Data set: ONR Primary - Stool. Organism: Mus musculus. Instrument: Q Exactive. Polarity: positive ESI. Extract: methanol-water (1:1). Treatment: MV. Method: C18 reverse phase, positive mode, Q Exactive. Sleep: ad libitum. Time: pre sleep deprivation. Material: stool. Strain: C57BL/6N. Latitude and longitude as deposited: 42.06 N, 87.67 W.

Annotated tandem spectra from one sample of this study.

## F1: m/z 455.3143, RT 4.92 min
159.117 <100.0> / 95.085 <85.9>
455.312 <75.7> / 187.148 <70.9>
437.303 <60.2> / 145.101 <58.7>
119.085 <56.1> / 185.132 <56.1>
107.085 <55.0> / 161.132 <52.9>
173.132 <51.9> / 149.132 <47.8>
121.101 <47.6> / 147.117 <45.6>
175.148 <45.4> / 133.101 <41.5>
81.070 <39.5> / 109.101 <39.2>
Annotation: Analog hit: Asiatic Acid | CC1CCC2(C(=O)O)CCC3(C)C(=CCC4C5(C)CC(O)C(O)C(C)(CO)C5CCC43C)C2C1C | [M+H-H2O]+ | delta -16.0313 | -CH4. 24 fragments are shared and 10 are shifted. That gives C29H43O4+. The formula is firmer than the structure.

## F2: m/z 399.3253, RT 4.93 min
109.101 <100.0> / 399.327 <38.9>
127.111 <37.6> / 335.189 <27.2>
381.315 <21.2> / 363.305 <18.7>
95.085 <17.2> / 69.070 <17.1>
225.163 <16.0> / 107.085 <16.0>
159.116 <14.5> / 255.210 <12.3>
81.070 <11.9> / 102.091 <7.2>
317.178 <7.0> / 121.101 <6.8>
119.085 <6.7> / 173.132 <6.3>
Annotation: The ion is C27H43O2+. May be an in-source fragment.

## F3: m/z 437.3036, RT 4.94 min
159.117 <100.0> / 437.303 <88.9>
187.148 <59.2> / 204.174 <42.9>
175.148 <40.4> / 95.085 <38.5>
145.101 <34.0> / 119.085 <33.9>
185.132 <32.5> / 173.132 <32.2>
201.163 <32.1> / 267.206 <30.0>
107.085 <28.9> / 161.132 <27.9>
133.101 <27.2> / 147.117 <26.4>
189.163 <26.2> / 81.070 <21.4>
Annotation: The ion is C29H41O3+. Possibly an in-source product of F1.

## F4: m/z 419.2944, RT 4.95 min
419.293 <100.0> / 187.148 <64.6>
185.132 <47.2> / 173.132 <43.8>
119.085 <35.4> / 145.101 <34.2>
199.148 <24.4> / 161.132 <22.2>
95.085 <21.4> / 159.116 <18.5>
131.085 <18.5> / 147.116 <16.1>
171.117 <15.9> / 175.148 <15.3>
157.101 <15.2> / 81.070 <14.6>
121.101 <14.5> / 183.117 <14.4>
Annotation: The ion is C29H39O2+.

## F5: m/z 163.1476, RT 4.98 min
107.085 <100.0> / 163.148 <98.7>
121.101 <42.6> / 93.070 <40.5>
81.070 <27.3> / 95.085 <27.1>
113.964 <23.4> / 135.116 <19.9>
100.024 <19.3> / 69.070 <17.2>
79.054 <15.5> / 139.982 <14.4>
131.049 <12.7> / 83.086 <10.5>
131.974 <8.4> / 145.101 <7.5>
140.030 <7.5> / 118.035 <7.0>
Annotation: The ion is C12H19+.

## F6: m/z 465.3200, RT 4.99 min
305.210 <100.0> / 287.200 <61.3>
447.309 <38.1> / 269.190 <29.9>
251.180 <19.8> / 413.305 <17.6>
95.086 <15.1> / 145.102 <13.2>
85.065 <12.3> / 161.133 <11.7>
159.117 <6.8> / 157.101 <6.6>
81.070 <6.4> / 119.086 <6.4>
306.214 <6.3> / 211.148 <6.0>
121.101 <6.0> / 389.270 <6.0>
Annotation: The ion is C27H45O6+. Class: Steroids and steroid derivatives.

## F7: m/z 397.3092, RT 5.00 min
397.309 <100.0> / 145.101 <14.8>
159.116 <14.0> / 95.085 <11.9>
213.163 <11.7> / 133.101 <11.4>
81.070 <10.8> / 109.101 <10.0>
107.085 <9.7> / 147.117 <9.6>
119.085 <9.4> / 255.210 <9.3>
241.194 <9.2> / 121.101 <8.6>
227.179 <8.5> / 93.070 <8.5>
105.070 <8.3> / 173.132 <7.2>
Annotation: The ion is C27H41O2+.

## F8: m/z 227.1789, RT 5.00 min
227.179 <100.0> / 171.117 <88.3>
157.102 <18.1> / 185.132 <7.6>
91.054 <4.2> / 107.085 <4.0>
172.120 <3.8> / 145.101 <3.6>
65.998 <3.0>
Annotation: The ion is C17H23+.

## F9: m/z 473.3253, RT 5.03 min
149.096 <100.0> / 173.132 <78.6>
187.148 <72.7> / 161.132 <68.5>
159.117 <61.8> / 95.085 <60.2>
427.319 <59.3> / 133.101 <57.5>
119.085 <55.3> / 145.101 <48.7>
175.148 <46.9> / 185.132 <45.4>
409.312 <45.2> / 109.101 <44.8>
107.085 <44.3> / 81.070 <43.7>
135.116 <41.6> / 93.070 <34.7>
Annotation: Level 3: related to the [M+H]+ ion of a known compound, C=C(C)C1CCC2(C(=O)O)CCC3(C)C(CCC4C5(C)CCC(=O)C(C)(C)C5C(O)CC43C)C12, with +O -CH2 (+1.9793 Da). 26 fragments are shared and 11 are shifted. Formula C29H44O5, [M+H]+. The link is tentative.

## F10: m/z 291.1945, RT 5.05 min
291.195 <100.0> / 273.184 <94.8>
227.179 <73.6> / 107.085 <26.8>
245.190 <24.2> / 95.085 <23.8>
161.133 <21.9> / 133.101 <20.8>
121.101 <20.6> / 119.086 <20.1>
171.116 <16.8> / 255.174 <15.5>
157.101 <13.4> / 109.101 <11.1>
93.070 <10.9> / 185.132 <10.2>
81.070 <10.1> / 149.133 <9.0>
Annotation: Likely formula C18H26O3 ([M+H]+, ion C18H27O3+).

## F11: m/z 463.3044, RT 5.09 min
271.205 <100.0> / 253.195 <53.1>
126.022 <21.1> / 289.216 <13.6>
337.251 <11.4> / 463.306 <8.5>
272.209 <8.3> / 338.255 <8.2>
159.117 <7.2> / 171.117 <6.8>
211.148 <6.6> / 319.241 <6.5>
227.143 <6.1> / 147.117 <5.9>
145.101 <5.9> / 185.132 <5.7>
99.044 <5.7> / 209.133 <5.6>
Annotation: Likely formula C27H42O6 ([M+H]+, ion C27H43O6+).

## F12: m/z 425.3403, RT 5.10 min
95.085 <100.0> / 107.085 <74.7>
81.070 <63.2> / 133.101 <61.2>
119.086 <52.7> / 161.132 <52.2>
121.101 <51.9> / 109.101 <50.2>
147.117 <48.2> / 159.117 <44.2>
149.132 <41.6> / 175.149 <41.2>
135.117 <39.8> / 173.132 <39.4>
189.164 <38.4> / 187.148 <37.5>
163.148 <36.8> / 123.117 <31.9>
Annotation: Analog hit: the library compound | CC(=CCCC(C)C1CCC2(C)C3=CCC4C(C)(C)C(=O)CCC4(C)C3CCC12C)C(=O)O | [M+H]+ | delta -30.0106 | -CH2O. (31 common, 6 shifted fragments) Ion C29H45O2+, neutral C29H44O2.

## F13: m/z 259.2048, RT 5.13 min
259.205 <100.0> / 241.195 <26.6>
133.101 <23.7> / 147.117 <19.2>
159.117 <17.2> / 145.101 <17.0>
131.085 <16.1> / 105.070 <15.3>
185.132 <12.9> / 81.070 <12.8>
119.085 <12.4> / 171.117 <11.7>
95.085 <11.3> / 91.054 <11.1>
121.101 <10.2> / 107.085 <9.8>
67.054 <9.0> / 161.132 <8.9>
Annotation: The ion is C18H27O+.

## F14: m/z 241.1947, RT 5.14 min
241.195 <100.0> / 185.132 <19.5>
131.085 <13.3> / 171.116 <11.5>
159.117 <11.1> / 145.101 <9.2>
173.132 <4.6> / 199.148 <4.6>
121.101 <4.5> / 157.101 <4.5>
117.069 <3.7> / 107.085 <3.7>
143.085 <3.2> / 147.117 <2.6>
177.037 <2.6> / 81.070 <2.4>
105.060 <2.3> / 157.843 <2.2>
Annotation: The ion is C18H25+.
Possible structures (probability): CC(C)c1ccc2c(c1)CCC1C(O)CCCC21C as [M+H-H2O]+: 0.27 | CC(C)c1ccc2c(c1)C=CC1CCCCC21C as [M+H]+: 0.03 | something else: 0.70

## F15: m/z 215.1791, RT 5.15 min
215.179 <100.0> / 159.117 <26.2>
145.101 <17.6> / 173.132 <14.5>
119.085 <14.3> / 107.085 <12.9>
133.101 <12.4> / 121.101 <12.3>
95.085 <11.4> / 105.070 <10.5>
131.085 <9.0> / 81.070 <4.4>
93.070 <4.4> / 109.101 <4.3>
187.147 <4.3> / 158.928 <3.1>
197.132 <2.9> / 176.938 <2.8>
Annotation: The ion is C16H23+.

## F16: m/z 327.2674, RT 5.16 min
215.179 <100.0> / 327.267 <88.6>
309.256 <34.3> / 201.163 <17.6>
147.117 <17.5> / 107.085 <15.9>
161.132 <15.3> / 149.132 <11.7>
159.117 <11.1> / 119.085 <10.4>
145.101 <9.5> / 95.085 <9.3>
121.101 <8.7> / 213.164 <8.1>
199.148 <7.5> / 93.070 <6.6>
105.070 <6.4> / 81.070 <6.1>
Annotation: The ion is C23H35O+.

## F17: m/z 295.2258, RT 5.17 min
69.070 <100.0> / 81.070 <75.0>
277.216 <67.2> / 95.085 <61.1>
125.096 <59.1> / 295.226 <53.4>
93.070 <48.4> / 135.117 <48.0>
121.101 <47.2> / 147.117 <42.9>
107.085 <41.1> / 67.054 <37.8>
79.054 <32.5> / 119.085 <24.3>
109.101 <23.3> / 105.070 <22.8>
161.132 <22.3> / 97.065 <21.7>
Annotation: The ion is C18H31O3+.

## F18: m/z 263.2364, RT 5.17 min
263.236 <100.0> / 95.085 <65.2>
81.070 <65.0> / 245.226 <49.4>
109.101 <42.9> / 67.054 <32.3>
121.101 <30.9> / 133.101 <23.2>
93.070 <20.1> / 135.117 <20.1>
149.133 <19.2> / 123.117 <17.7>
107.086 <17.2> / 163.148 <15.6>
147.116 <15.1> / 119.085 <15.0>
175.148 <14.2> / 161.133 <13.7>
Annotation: The ion is C18H31O+.

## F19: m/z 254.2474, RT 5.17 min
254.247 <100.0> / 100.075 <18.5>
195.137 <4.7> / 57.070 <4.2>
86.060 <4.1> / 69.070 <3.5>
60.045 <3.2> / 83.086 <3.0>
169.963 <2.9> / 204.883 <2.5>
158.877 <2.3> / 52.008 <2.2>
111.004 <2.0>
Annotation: The ion is C16H32NO+.

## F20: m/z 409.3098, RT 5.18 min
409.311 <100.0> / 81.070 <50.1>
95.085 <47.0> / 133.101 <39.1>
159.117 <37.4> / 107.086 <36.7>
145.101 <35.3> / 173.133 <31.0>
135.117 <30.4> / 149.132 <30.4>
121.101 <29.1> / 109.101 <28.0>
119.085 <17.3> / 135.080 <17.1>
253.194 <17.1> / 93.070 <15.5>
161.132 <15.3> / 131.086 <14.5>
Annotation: Formula only (level 4): ion C28H41O2+; adduct uncertain.

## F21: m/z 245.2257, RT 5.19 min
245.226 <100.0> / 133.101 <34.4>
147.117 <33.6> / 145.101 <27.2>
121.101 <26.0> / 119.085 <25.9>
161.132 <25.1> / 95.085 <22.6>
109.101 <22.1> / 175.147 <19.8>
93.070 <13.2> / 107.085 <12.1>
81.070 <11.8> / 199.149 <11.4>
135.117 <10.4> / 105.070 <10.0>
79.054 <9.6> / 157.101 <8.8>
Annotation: The ion is C18H29+.

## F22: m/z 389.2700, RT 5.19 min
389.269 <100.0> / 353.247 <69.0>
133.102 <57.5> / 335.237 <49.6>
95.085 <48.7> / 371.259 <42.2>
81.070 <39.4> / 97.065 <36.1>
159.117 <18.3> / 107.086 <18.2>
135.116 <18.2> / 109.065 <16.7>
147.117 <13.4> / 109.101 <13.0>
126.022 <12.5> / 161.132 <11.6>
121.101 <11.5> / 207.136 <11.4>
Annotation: The ion is C24H37O4+. Class: Steroids and steroid derivatives.

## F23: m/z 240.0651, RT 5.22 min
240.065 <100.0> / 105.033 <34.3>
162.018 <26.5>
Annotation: The ion is C14H10NO3+.

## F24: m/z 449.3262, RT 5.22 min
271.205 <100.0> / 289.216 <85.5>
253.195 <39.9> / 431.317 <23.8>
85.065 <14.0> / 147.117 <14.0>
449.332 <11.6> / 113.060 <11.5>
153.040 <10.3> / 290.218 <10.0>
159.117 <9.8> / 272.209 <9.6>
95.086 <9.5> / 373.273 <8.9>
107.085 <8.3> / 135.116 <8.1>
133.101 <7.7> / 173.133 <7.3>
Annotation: Likely formula C27H44O5 ([M+H]+, ion C27H45O5+). Class: Steroids and steroid derivatives.

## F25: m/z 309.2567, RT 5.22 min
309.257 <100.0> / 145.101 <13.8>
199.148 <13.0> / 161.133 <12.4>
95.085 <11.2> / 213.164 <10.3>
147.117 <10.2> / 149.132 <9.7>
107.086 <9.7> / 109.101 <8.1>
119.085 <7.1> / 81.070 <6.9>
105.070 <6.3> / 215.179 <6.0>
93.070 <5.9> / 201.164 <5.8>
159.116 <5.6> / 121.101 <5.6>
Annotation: The ion is C23H33+. This ion alone may not settle the call.

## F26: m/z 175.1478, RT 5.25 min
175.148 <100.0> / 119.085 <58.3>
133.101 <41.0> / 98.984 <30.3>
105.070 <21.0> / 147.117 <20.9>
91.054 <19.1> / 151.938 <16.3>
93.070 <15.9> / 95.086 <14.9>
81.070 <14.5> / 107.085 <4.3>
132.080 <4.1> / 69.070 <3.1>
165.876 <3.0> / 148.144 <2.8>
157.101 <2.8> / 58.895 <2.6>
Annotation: The ion is C13H19+.
Possible structures for C13H20O [M+H-H2O]+ (probability): Ionone, CC(=O)C=CC1C(C)=CCCC1(C)C: 0.10 | 2,4,7-Tridecatrienal, CCCCCC=CCC=CC=CC=O: 0.06 | CCC=CC=CC=CC=CC(O)CC (in silico): 0.04 | 6-prop-1-en-2-yl-2,3,4,4a,5,6,7,8-octahydronaphthalen-2-ol, C=C(C)C1CCC2=CC(O)CCC2C1: 0.04 | C=CC=CCC(O)C=CC=CCCC (in silico): 0.03 | something else: 0.73

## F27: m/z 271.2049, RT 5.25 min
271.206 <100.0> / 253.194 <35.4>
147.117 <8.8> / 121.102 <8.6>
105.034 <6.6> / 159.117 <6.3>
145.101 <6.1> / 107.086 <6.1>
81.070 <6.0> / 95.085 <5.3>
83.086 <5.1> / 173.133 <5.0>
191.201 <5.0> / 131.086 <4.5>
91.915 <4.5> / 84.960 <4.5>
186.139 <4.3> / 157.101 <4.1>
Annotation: The ion is C19H27O+.

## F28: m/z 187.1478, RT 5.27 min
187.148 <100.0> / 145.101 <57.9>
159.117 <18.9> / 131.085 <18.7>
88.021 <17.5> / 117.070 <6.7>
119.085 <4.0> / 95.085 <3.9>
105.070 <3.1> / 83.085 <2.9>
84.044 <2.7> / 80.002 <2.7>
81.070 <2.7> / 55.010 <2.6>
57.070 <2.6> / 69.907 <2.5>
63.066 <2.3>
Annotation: The ion is C14H19+.

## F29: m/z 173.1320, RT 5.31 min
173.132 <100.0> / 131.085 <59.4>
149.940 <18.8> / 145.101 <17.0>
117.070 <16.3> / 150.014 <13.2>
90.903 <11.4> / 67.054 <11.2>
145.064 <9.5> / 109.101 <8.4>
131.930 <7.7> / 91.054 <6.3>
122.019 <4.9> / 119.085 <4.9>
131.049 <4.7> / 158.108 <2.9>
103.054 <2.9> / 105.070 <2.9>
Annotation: The ion is C13H17+.
